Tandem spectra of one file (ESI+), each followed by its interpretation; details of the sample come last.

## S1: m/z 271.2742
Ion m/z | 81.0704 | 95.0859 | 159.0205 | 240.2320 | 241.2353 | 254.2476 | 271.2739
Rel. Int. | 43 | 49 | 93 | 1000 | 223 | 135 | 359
ion | C6H9+ | C7H11+ | - | C15H30NO+ (CH5N lost) | - | C16H32NO+ (NH3 lost) | C16H35N2O+ precursor
Best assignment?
Likely formula C16H34N2O ([M+H]+, ion C16H35N2O+). Estimated probability 0.98. RT 4.3 min.
Structure candidates for C16H34N2O [M+H]+, most likely first: N-[3-(methylamino)propyl]dodecanamide, CCCCCCCCCCCC(=O)NCCCNC, p=25%; not listed, p=75%

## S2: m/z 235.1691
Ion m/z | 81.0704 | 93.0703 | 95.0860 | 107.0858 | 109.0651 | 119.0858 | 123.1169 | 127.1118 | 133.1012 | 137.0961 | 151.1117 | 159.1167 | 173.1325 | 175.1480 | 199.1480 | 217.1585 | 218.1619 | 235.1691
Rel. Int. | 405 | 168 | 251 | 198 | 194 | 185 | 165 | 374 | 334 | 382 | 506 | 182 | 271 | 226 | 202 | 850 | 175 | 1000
ion | C6H9+ | C7H9+ | C7H11+ | C8H11+ | C7H9O+ | C9H11+ | C9H15+ | C8H15O+ | - | C9H13O+ (C6H10O lost) | C10H15O+ (C5H8O lost) | C12H15+ (C3H8O2 lost) | C13H17+ (C2H6O2 lost) | C13H19+ (C2H4O2 lost) | C15H19+ (2 H2O lost) | C15H21O+ (H2O lost) | - | C15H23O2+ precursor
Best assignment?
The ion is C15H23O2+. Estimated probability 1.00. RT 4.4 min.

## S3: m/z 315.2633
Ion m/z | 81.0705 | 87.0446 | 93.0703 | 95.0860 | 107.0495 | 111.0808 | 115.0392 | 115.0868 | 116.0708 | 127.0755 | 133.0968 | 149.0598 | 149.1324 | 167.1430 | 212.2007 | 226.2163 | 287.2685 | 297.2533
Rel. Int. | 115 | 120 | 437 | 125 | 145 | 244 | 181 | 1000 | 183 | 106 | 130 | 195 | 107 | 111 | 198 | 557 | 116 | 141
ion | C6H9+ | C4H7O2+ | C7H9+ | C7H11+ | C7H7O+ | C7H11O+ | C5H7O3+ | C5H11N2O+ | C5H10NO2+ | C7H11O2+ | - | C9H9O2+ | C11H17+ | C11H19O+ | C13H26NO+ | C14H28NO+ (C3H7NO2 lost) | C16H35N2O2+ (CO lost) | C17H33N2O2+ (H2O lost)
Best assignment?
Likely formula C17H34N2O3 ([M+H]+, ion C17H35N2O3+). Estimated probability 0.82. RT 4.4 min.

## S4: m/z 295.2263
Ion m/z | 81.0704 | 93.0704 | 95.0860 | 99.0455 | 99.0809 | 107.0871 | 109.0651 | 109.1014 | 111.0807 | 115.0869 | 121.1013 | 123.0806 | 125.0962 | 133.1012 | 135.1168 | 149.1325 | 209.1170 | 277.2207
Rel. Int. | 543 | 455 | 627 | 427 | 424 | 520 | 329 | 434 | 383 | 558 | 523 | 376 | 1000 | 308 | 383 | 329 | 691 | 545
ion | C6H9+ | C7H9+ | C7H11+ | - | C6H11O+ | - | C7H9O+ | C8H13+ | C7H11O+ | - | C9H13+ | C8H11O+ | C8H13O+ | - | C10H15+ | C11H17+ | C12H17O3+ (C6H14 lost) | -
What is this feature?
Likely formula C18H30O3 ([M+H]+, ion C18H31O3+). Estimated probability 0.94. RT 4.4 min.

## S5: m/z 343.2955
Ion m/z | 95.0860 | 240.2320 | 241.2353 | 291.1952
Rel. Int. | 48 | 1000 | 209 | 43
ion | C7H11+ | C15H30NO+ | - | -
Which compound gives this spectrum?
The ion is C19H39N2O3+. Class: Carboxylic acids and derivatives. Estimated probability 1.00. RT 4.5 min.

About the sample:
Listed for the study as a whole: Homo sapiens, environmental samples
Mass spectrometer: Orbitrap (Q-Exactive)
Study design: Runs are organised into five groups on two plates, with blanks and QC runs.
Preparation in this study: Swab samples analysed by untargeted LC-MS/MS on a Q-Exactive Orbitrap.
Material: swab
Repository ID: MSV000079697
